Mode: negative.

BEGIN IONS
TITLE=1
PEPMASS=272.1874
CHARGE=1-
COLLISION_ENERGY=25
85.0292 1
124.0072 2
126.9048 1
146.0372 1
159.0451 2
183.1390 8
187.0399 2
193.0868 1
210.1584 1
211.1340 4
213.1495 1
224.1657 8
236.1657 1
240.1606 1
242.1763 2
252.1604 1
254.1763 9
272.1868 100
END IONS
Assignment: Ion C14H26NO4-, likely [M-H]- of C14H27NO4; structure open. Likely class: Fatty Acyls.
Peak formulas, by exact mass: 85.0292 = C4H5O2-; 183.1390 = C11H19O2-; 211.1340 = C12H19O3-; 213.1495 = C12H21O3-; 224.1657 = C13H22NO2-; 236.1657 = C14H22NO2-; 240.1606 = C13H22NO3-; 242.1763 = C13H24NO3-; 254.1763 = C14H24NO3-; 272.1868 = C14H26NO4- precursor

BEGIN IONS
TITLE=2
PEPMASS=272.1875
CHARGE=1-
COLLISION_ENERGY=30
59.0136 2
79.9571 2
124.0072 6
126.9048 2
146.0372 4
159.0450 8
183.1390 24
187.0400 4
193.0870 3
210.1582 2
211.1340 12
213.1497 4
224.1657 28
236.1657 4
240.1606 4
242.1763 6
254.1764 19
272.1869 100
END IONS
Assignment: Ion C14H26NO4-, likely [M-H]- of C14H27NO4; structure open. Likely class: Fatty Acyls.
Peak formulas, by exact mass: 59.0136 = C2H3O2-; 183.1390 = C11H19O2-; 211.1340 = C12H19O3-; 213.1497 = C12H21O3-; 224.1657 = C13H22NO2-; 236.1657 = C14H22NO2-; 240.1606 = C13H22NO3-; 242.1763 = C13H24NO3-; 254.1764 = C14H24NO3-; 272.1869 = C14H26NO4- precursor

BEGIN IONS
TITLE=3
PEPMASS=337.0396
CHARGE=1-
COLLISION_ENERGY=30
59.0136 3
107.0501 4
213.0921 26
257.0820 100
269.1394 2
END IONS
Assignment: Ion C15H13O7S-, likely [M-H]- of C15H14O7S; structure open.
Possible structures for C15H14O7S [M-H]- (probability): O=C(O)c1c(O)cccc1CCc1ccc(OS(=O)(=O)O)cc1 (in silico) 0.11; other 0.89
Peak formulas, by exact mass: 213.0921 = C14H13O2-; 257.0820 = C15H13O4-

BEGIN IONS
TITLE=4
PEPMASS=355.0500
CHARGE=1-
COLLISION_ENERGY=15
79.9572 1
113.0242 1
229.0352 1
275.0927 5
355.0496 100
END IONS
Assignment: The ion is C15H15O8S-. Another ion of the same compound would help confirm this.
Peak formulas, by exact mass: 113.0242 = C5H5O3-; 229.0352 = C9H9O7-; 275.0927 = C15H15O5-; 355.0496 = C15H15O8S- precursor

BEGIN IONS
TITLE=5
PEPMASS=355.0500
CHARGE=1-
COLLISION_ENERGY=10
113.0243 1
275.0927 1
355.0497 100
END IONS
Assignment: The ion is C15H15O8S-. Another ion of the same compound would help confirm this.
Peak formulas, by exact mass: 113.0243 = C5H5O3-; 275.0927 = C15H15O5-; 355.0497 = C15H15O8S- precursor

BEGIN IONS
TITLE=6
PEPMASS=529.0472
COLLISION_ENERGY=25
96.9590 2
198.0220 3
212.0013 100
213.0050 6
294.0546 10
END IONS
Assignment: No annotation.

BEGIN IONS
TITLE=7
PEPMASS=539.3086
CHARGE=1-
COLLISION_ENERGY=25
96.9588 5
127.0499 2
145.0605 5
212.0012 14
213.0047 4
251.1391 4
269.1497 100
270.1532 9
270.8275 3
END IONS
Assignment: The ion is C26H43N4O8-. Likely class: Carboxylic acids and derivatives.
Peak formulas, by exact mass: 251.1391 = C13H19N2O3-; 269.1497 = C13H21N2O4-

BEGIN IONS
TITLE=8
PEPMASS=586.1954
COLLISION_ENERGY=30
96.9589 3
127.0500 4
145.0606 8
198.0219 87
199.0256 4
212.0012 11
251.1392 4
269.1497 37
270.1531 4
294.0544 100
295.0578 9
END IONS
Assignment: Not annotated.

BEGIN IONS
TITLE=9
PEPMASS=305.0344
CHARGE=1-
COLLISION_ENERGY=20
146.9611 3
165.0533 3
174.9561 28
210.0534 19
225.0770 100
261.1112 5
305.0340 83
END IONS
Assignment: Ion C11H13O8S-, likely [M-H]- of C11H14O8S; structure open.
Peak formulas, by exact mass: 174.9561 = CH3O8S-; 210.0534 = C10H10O5-•; 225.0770 = C11H13O5-; 305.0340 = C11H13O8S- precursor

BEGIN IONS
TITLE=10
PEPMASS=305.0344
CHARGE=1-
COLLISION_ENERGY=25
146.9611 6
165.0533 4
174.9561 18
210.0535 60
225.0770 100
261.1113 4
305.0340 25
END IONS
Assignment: Ion C11H13O8S-, likely [M-H]- of C11H14O8S; structure open.
Peak formulas, by exact mass: 174.9561 = CH3O8S-; 210.0535 = C10H10O5-•; 225.0770 = C11H13O5-; 305.0340 = C11H13O8S- precursor

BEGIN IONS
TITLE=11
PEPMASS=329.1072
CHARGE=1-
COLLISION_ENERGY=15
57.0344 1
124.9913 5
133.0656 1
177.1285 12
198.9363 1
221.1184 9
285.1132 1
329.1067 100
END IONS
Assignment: Ion C15H21O6S-, likely [M-H]- of C15H22O6S; structure open.
Possible structures for C15H22O6S [M-H]- (probability): 2-[3-(1-adamantyl)-3-oxopropanoyl]oxyethanesulfonic acid, O=C(CC(=O)C12CC3CC(CC(C3)C1)C2)OCCS(=O)(=O)O 0.26; other 0.74
Peak formulas, by exact mass: 57.0344 = C3H5O-; 124.9913 = C2H5O4S-; 133.0656 = C9H9O-; 177.1285 = C12H17O-; 221.1184 = C13H17O3-; 329.1067 = C15H21O6S- precursor

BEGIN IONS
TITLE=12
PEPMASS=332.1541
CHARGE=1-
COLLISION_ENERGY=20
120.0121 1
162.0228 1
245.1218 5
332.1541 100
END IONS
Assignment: Ion C15H26NO5S-, likely [M-H]- of C15H27NO5S; structure open. Likely class: Carboxylic acids and derivatives.
Peak formulas, by exact mass: 120.0121 = C3H6NO2S-; 162.0228 = C5H8NO3S-; 245.1218 = C12H21O3S-; 332.1541 = C15H26NO5S- precursor

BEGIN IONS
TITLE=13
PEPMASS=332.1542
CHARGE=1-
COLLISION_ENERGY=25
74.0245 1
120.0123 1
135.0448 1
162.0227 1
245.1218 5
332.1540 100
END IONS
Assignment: Ion C15H26NO5S-, likely [M-H]- of C15H27NO5S; structure open. Likely class: Carboxylic acids and derivatives.
Peak formulas, by exact mass: 74.0245 = C2H4NO2-; 120.0123 = C3H6NO2S-; 135.0448 = C8H7O2-; 162.0227 = C5H8NO3S-; 245.1218 = C12H21O3S-; 332.1540 = C15H26NO5S- precursor

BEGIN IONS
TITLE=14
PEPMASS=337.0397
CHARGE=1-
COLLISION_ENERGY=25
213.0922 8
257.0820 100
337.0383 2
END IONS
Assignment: Ion C15H13O7S-, likely [M-H]- of C15H14O7S; structure open.
Peak formulas, by exact mass: 213.0922 = C14H13O2-; 257.0820 = C15H13O4-; 337.0383 = C15H13O7S- precursor

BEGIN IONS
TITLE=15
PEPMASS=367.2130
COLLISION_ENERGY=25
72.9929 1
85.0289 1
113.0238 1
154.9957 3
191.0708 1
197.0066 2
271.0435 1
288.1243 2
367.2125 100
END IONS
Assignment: Unassigned.

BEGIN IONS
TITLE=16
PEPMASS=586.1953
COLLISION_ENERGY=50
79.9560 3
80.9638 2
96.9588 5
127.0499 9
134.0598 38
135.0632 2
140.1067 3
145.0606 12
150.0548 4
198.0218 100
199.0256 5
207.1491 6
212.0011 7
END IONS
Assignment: Not annotated.

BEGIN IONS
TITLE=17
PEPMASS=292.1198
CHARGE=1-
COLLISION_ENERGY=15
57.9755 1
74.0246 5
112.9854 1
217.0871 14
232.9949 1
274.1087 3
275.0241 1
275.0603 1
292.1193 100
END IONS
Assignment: The ion is C15H18NO5-.
Peak formulas, by exact mass: 74.0246 = C2H4NO2-; 217.0871 = C13H13O3-; 274.1087 = C15H16NO4-; 292.1193 = C15H18NO5- precursor

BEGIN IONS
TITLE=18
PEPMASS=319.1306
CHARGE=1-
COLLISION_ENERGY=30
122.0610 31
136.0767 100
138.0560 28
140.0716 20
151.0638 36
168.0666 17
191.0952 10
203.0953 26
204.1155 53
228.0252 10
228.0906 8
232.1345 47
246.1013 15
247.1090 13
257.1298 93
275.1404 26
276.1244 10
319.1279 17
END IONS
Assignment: Ion C16H19N2O5-, likely [M-H]- of C16H20N2O5; structure open.
Peak formulas, by exact mass: 122.0610 = C7H8NO-; 136.0767 = C8H10NO-; 138.0560 = C7H8NO2-; 140.0716 = C7H10NO2-; 151.0638 = C8H9NO2-•; 168.0666 = C8H10NO3-; 203.0953 = C12H13NO2-•; 204.1155 = C13H16O2-•; 232.1345 = C14H18NO2-; 246.1013 = C13H14N2O3-•; 247.1090 = C13H15N2O3-; 257.1298 = C15H17N2O2-; 275.1404 = C15H19N2O3-; 276.1244 = C15H18NO4-; 319.1279 = C16H19N2O5- precursor

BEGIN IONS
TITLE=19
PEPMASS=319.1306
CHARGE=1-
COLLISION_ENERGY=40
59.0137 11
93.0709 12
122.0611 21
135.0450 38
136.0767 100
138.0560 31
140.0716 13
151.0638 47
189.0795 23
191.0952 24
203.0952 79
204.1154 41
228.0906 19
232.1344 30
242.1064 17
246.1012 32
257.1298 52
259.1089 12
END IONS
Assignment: The ion is C16H19N2O5-.
Peak formulas, by exact mass: 59.0137 = C2H3O2-; 93.0709 = C7H9-; 122.0611 = C7H8NO-; 135.0450 = C8H7O2-; 136.0767 = C8H10NO-; 138.0560 = C7H8NO2-; 140.0716 = C7H10NO2-; 151.0638 = C8H9NO2-•; 189.0795 = C11H11NO2-•; 191.0952 = C11H13NO2-•; 203.0952 = C12H13NO2-•; 204.1154 = C13H16O2-•; 228.0906 = C13H12N2O2-•; 232.1344 = C14H18NO2-; 242.1064 = C14H14N2O2-•; 246.1012 = C13H14N2O3-•; 257.1298 = C15H17N2O2-; 259.1089 = C14H15N2O3-

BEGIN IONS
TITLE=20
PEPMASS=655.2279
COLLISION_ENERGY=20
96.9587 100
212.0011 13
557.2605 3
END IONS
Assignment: Not annotated.

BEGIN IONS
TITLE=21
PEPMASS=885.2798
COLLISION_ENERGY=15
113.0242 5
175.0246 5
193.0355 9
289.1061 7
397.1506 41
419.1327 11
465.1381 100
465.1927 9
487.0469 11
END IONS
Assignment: Unknown.

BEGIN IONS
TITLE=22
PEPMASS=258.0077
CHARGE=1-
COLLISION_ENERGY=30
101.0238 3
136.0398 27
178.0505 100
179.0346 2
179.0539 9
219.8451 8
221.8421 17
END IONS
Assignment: Ion C9H8NO6S-, likely [M-H]- of C9H9NO6S; structure open.
Peak formulas, by exact mass: 136.0398 = C7H6NO2-; 178.0505 = C9H8NO3-

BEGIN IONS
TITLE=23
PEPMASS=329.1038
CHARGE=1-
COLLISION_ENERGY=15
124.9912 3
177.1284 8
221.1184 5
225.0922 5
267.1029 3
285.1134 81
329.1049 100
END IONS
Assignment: Formula only (level 4): C18H18O6, [M-H]-.
Peak formulas, by exact mass: 225.0922 = C15H13O2-; 267.1029 = C17H15O3-; 285.1134 = C17H17O4-; 329.1049 = C18H17O6- precursor

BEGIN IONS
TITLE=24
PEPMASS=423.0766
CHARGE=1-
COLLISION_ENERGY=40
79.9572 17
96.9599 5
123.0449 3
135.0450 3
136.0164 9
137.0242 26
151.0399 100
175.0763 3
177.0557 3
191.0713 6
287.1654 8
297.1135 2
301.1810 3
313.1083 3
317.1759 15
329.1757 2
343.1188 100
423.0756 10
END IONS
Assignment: Ion C19H19O9S-, likely [M-H]- of C19H20O9S; structure open. Likely class: Furanoid lignans.
Peak formulas, by exact mass: 96.9599 = HO4S-; 137.0242 = C7H5O3-; 151.0399 = C8H7O3-; 191.0713 = C11H11O3-; 343.1188 = C19H19O6-; 423.0756 = C19H19O9S- precursor

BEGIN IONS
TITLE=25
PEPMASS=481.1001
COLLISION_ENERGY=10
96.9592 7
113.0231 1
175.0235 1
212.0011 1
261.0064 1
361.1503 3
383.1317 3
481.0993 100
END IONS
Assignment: Unknown.

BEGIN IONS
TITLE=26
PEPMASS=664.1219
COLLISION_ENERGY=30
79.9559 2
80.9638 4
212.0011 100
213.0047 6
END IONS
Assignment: Unknown.

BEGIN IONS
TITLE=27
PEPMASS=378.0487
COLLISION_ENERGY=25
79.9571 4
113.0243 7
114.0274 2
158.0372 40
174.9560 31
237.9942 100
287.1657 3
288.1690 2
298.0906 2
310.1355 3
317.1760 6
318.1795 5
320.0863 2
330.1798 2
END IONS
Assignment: Unassigned.

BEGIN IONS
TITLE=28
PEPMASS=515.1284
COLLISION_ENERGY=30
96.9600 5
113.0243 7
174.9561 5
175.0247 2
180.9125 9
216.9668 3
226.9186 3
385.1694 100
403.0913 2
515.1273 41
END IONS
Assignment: Unassigned.

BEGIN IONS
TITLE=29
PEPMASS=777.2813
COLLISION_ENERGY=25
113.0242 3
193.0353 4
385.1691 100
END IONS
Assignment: No confident match or formula.

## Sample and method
Source given for the study: Homo sapiens
Study: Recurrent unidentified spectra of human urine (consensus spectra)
